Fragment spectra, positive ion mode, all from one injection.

add_spectrum(title="S1", parent_mz=444.2201, z="1+", ions=[(120.044, 11, "C7H6NO+"), (165.091, 2), (178.032, 8, "C9H8NOS+"), (190.032, 100, "C10H8NOS+"), (208.042, 40, "C10H10NO2S+"), (237.185, 2), (249.184, 3), (273.184, 6, "C18H25O2+"), (426.209, 50, "C25H32NO3S+ (loss of H2O)"), (444.220, 6, "C25H34NO4S+ (precursor)")])
Result: Likely formula C25H33NO4S ([M+H]+, ion C25H34NO4S+). Retention 6.0 min.

add_spectrum(title="S2", parent_mz=648.1841, z="1+", ions=[(139.076, 3, "C8H11O2+"), (153.092, 1), (208.170, 1), (235.169, 3), (378.047, 3), (391.055, 1), (412.007, 21), (414.004, 3), (424.009, 1), (425.016, 1), (430.078, 1), (438.023, 8), (451.029, 2), (466.032, 1), (494.069, 2, "C21H11ClF2N9O2+"), (514.099, 5), (522.115, 5, "C24H16ClF3N9+"), (594.198, 7, "C31H23F3N9O+ (loss of H3ClO)"), (610.194, 1), (612.207, 16, "C31H25F3N9O2+ (loss of HCl)"), (630.172, 3, "C31H24ClF3N9O+ (loss of H2O)"), (648.182, 100, "C31H26ClF3N9O2+ (precursor)")])
Result: Best formula C31H25ClF3N9O2 as [M+H]+; not identified further. Retention 6.0 min.

add_spectrum(title="S3", parent_mz=648.1798, z="1+", ions=[(97.028, 1), (137.096, 1), (139.076, 1), (167.107, 1, "C10H15O2+"), (217.159, 1, "C15H21O+"), (235.169, 5), (378.046, 2), (412.007, 16, "C16H11ClNO10+"), (414.005, 6), (425.015, 2, "C17H12ClNO10+•"), (427.012, 1), (430.079, 1), (438.021, 6), (466.036, 1, "C17H15ClF2NO10+"), (494.073, 2), (514.097, 4, "C22H19F3NO10+"), (522.115, 3), (594.195, 4, "C29H31F3NO9+ (loss of H3ClO)"), (610.191, 2), (612.206, 14, "C29H33F3NO10+ (loss of HCl)"), (630.170, 3, "C29H32ClF3NO9+ (loss of H2O)"), (648.178, 100, "C29H34ClF3NO10+ (precursor)")])
Result: Ion C29H34ClF3NO10+; neutral C29H33ClF3NO10, RDBE 12; structure open. Retention 6.0 min.

add_spectrum(title="S4", parent_mz=444.2200, z="1+", ions=[(120.044, 12, "C7H6NO+"), (165.091, 2), (178.032, 8, "C9H8NOS+"), (190.032, 100, "C10H8NOS+"), (208.043, 38, "C10H10NO2S+"), (237.185, 2), (249.185, 3), (273.184, 6, "C18H25O2+"), (426.209, 50, "C25H32NO3S+ (loss of H2O)"), (444.220, 5, "C25H34NO4S+ (precursor)")])
Result: Ion formula C25H34NO4S+; adduct and structure open. Retention 6.1 min.

add_spectrum(title="S5", parent_mz=444.2200, z="1+", ions=[(120.044, 12, "C7H6NO+"), (165.091, 2), (178.032, 9, "C9H8NOS+"), (190.032, 100, "C10H8NOS+"), (208.043, 38, "C10H10NO2S+"), (237.184, 2), (249.185, 3), (273.184, 6, "C18H25O2+"), (426.209, 54, "C25H32NO3S+ (loss of H2O)"), (444.220, 6, "C25H34NO4S+ (precursor)")])
Result: Ion formula C25H34NO4S+; adduct and structure open. Retention 6.2 min.

add_spectrum(title="S6", parent_mz=444.2197, z="1+", ions=[(120.044, 11, "C7H6NO+"), (178.032, 8, "C9H8NOS+"), (190.032, 100, "C10H8NOS+"), (208.043, 41, "C10H10NO2S+"), (237.185, 2), (249.185, 3), (273.184, 6, "C18H25O2+"), (426.209, 53, "C25H32NO3S+ (loss of H2O)"), (444.220, 5, "C25H34NO4S+ (precursor)")])
Result: Likely formula C25H33NO4S ([M+H]+, ion C25H34NO4S+). Retention 6.3 min.

add_spectrum(title="S7", parent_mz=444.2202, z="1+", ions=[(120.044, 11, "C7H6NO+"), (165.091, 2), (178.032, 8, "C9H8NOS+"), (190.032, 100, "C10H8NOS+"), (208.042, 42, "C10H10NO2S+"), (237.185, 2), (249.185, 4), (273.184, 6, "C18H25O2+"), (426.209, 56, "C25H32NO3S+ (loss of H2O)"), (444.220, 6, "C25H34NO4S+ (precursor)")])
Result: Likely formula C25H33NO4S ([M+H]+, ion C25H34NO4S+). Retention 6.3 min.

add_spectrum(title="S8", parent_mz=444.2201, z="1+", ions=[(120.044, 11, "C7H6NO+"), (121.101, 7, "C9H13+"), (139.112, 12, "C9H15O+"), (165.091, 2), (178.032, 7, "C9H8NOS+"), (185.117, 6, "C10H17O3+"), (190.032, 100, "C10H8NOS+"), (203.127, 50, "C10H19O4+"), (208.042, 43, "C10H10NO2S+"), (237.185, 2), (249.185, 3), (273.184, 6, "C18H25O2+"), (426.209, 54, "C25H32NO3S+ (loss of H2O)"), (444.220, 6, "C25H34NO4S+ (precursor)")])
Result: Likely formula C25H33NO4S ([M+H]+, ion C25H34NO4S+). Retention 6.4 min.

add_spectrum(title="S9", parent_mz=427.3778, z="1+", ions=[(79.054, 2), (81.070, 10, "C6H9+"), (93.070, 7, "C7H9+"), (95.085, 5, "C7H11+"), (97.065, 5, "C6H9O+"), (97.101, 5, "C7H13+"), (107.085, 2), (111.117, 5, "C8H15+"), (121.101, 30, "C9H13+"), (131.085, 2), (139.111, 44, "C9H15O+"), (149.096, 4, "C10H13O+"), (185.117, 14, "C10H17O3+"), (190.032, 7), (191.036, 5), (203.127, 100, "C10H19O4+")])
Result: Likely formula C26H50O4 ([M+H]+, ion C26H51O4+). Likely class: Fatty Acyls. Retention 6.5 min.
Possible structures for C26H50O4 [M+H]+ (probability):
- 0.23 bis (2ethylhexyl) sebacate, CCCCC(CC)COC(=O)CCCCCCCCC(=O)OCC(CC)CCCC
- 0.09 Dioctyl sebacate, CCCCCCCCOC(=O)CCCCCCCCC(=O)OCCCCCCCC
- 0.05 10-O-(2-ethylhexyl) 1-O-octyl decanedioate, CCCCCCCCOC(=O)CCCCCCCCC(=O)OCC(CC)CCCC
- 0.04 bis(6-methylheptyl) decanedioate, CC(C)CCCCCOC(=O)CCCCCCCCC(=O)OCCCCCC(C)C
- 0.59 other

add_spectrum(title="S10", parent_mz=444.2199, z="1+", ions=[(120.044, 11, "C7H6NO+"), (165.091, 3), (178.032, 8, "C9H8NOS+"), (190.032, 100, "C10H8NOS+"), (203.128, 2), (208.042, 47, "C10H10NO2S+"), (237.185, 2), (249.185, 3), (273.184, 6, "C18H25O2+"), (426.209, 61, "C25H32NO3S+ (loss of H2O)"), (444.220, 7, "C25H34NO4S+ (precursor)")])
Result: Likely formula C25H33NO4S ([M+H]+, ion C25H34NO4S+). Retention 6.6 min.

add_spectrum(title="S11", parent_mz=444.2200, z="1+", ions=[(120.044, 11, "C7H6NO+"), (165.091, 2), (178.032, 9, "C9H8NOS+"), (190.032, 100, "C10H8NOS+"), (208.042, 43, "C10H10NO2S+"), (237.185, 2), (249.184, 3), (273.184, 6, "C18H25O2+"), (426.209, 56, "C25H32NO3S+ (loss of H2O)"), (444.220, 6, "C25H34NO4S+ (precursor)")])
Result: Likely formula C25H33NO4S ([M+H]+, ion C25H34NO4S+). Retention 6.7 min.

add_spectrum(title="S12", parent_mz=444.2200, z="1+", ions=[(120.044, 11, "C7H6NO+"), (165.091, 3), (178.032, 8, "C9H8NOS+"), (190.032, 100, "C10H8NOS+"), (208.042, 42, "C10H10NO2S+"), (237.185, 3), (249.184, 3), (273.184, 6, "C18H25O2+"), (426.209, 56, "C25H32NO3S+ (loss of H2O)"), (444.220, 6, "C25H34NO4S+ (precursor)")])
Result: Likely formula C25H33NO4S ([M+H]+, ion C25H34NO4S+). Retention 6.8 min.

add_spectrum(title="S13", parent_mz=444.2199, z="1+", ions=[(120.044, 12, "C7H6NO+"), (165.091, 2), (178.032, 9, "C9H8NOS+"), (190.032, 100, "C10H8NOS+"), (208.042, 42, "C10H10NO2S+"), (237.185, 2), (249.185, 4), (273.184, 6, "C18H25O2+"), (426.209, 57, "C25H32NO3S+ (loss of H2O)"), (444.219, 6, "C25H34NO4S+ (precursor)")])
Result: Likely formula C25H33NO4S ([M+H]+, ion C25H34NO4S+). Retention 6.9 min.

add_spectrum(title="S14", parent_mz=444.2201, z="1+", ions=[(120.044, 12, "C7H6NO+"), (165.091, 2), (178.032, 8, "C9H8NOS+"), (190.032, 100, "C10H8NOS+"), (208.042, 38, "C10H10NO2S+"), (249.185, 3), (273.184, 6, "C18H25O2+"), (426.209, 47, "C25H32NO3S+ (loss of H2O)"), (444.219, 6, "C25H34NO4S+ (precursor)")])
Result: Likely formula C25H33NO4S ([M+H]+, ion C25H34NO4S+). Retention 6.9 min.

add_spectrum(title="S15", parent_mz=444.2200, z="1+", ions=[(120.044, 12, "C7H6NO+"), (165.091, 2), (178.032, 8, "C9H8NOS+"), (190.032, 100, "C10H8NOS+"), (208.042, 44, "C10H10NO2S+"), (237.185, 2), (249.184, 4), (273.184, 6, "C18H25O2+"), (426.209, 55, "C25H32NO3S+ (loss of H2O)"), (444.220, 6, "C25H34NO4S+ (precursor)")])
Result: Likely formula C25H33NO4S ([M+H]+, ion C25H34NO4S+). Retention 7.0 min.

add_spectrum(title="S16", parent_mz=444.2199, z="1+", ions=[(120.044, 11, "C7H6NO+"), (165.091, 2), (178.032, 8, "C9H8NOS+"), (190.032, 100, "C10H8NOS+"), (208.042, 42, "C10H10NO2S+"), (237.185, 3), (249.184, 3), (273.184, 6, "C18H25O2+"), (426.209, 55, "C25H32NO3S+ (loss of H2O)"), (444.220, 6, "C25H34NO4S+ (precursor)")])
Result: Likely formula C25H33NO4S ([M+H]+, ion C25H34NO4S+). Retention 7.1 min.

add_spectrum(title="S17", parent_mz=444.2199, z="1+", ions=[(120.044, 12, "C7H6NO+"), (165.091, 2), (178.032, 8, "C9H8NOS+"), (190.032, 100, "C10H8NOS+"), (208.042, 43, "C10H10NO2S+"), (237.184, 2), (249.184, 4), (273.184, 6, "C18H25O2+"), (426.209, 58, "C25H32NO3S+ (loss of H2O)"), (444.220, 7, "C25H34NO4S+ (precursor)")])
Result: Likely formula C25H33NO4S ([M+H]+, ion C25H34NO4S+). Retention 7.2 min.

add_spectrum(title="S18", parent_mz=444.2199, z="1+", ions=[(120.044, 12, "C7H6NO+"), (165.091, 2), (178.032, 8, "C9H8NOS+"), (190.032, 100, "C10H8NOS+"), (208.042, 42, "C10H10NO2S+"), (237.184, 2), (249.185, 4), (273.184, 6, "C18H25O2+"), (426.209, 59, "C25H32NO3S+ (loss of H2O)"), (444.220, 7, "C25H34NO4S+ (precursor)")])
Result: Likely formula C25H33NO4S ([M+H]+, ion C25H34NO4S+). Retention 7.3 min.

add_spectrum(title="S19", parent_mz=444.2201, z="1+", ions=[(120.044, 13, "C7H6NO+"), (165.091, 2), (178.032, 8, "C9H8NOS+"), (190.032, 100, "C10H8NOS+"), (208.042, 43, "C10H10NO2S+"), (237.184, 2), (249.185, 4), (273.184, 6, "C18H25O2+"), (426.209, 58, "C25H32NO3S+ (loss of H2O)"), (444.220, 6, "C25H34NO4S+ (precursor)")])
Result: Likely formula C25H33NO4S ([M+H]+, ion C25H34NO4S+). Retention 7.4 min.

add_spectrum(title="S20", parent_mz=444.2202, z="1+", ions=[(120.044, 12, "C7H6NO+"), (165.091, 2), (178.032, 8, "C9H8NOS+"), (190.032, 100, "C10H8NOS+"), (208.042, 39, "C10H10NO2S+"), (249.185, 4), (273.184, 5, "C18H25O2+"), (426.209, 48, "C25H32NO3S+ (loss of H2O)"), (444.220, 5, "C25H34NO4S+ (precursor)")])
Result: Likely formula C25H33NO4S ([M+H]+, ion C25H34NO4S+). Retention 7.4 min.

add_spectrum(title="S21", parent_mz=444.2198, z="1+", ions=[(120.044, 12, "C7H6NO+"), (163.021, 2), (165.091, 2), (178.032, 9, "C9H8NOS+"), (190.032, 100, "C10H8NOS+"), (208.043, 42, "C10H10NO2S+"), (249.185, 3), (273.184, 5, "C18H25O2+"), (426.209, 56, "C25H32NO3S+ (loss of H2O)"), (444.219, 7, "C25H34NO4S+ (precursor)")])
Result: Likely formula C25H33NO4S ([M+H]+, ion C25H34NO4S+). Retention 7.5 min.

add_spectrum(title="S22", parent_mz=444.2201, z="1+", ions=[(120.044, 12, "C7H6NO+"), (165.091, 2), (178.032, 8, "C9H8NOS+"), (190.032, 100, "C10H8NOS+"), (208.042, 41, "C10H10NO2S+"), (237.184, 2), (249.184, 3), (273.184, 6, "C18H25O2+"), (426.209, 54, "C25H32NO3S+ (loss of H2O)"), (444.220, 6, "C25H34NO4S+ (precursor)")])
Result: Likely formula C25H33NO4S ([M+H]+, ion C25H34NO4S+). Retention 7.6 min.

add_spectrum(title="S23", parent_mz=444.2195, z="1+", ions=[(120.044, 12, "C7H6NO+"), (165.091, 2), (178.032, 9, "C9H8NOS+"), (190.032, 100, "C10H8NOS+"), (208.042, 54, "C10H10NO2S+"), (237.184, 3), (249.184, 4), (273.184, 7, "C18H25O2+"), (426.209, 63, "C25H32NO3S+ (loss of H2O)"), (444.219, 7, "C25H34NO4S+ (precursor)")])
Result: Likely formula C25H33NO4S ([M+H]+, ion C25H34NO4S+). Retention 7.7 min.

add_spectrum(title="S24", parent_mz=165.1135, z="1+", ions=[(83.060, 33, "C4H7N2+ (loss of C4H6N2)"), (107.060, 80, "C6H7N2+ (loss of C2H6N2)"), (123.092, 4), (124.087, 35, "C6H10N3+ (loss of C2H3N)"), (148.087, 100, "C8H10N3+ (loss of NH3)"), (165.113, 67, "C8H13N4+ (precursor)")])
Result: Ion formula C8H13N4+; adduct and structure open. Retention 7.7 min.

add_spectrum(title="S25", parent_mz=444.2202, z="1+", ions=[(120.044, 13, "C7H6NO+"), (178.032, 9, "C9H8NOS+"), (190.032, 100, "C10H8NOS+"), (208.043, 45, "C10H10NO2S+"), (237.185, 2), (249.185, 3), (273.184, 6, "C18H25O2+"), (426.209, 52, "C25H32NO3S+ (loss of H2O)"), (444.219, 7, "C25H34NO4S+ (precursor)")])
Result: Likely formula C25H33NO4S ([M+H]+, ion C25H34NO4S+). Retention 7.8 min.

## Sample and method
Source: Pseudomonas
MS platform: Q Exactive
Sample metadata: fraction: 18
Dataset: Fractions Pseudomonas
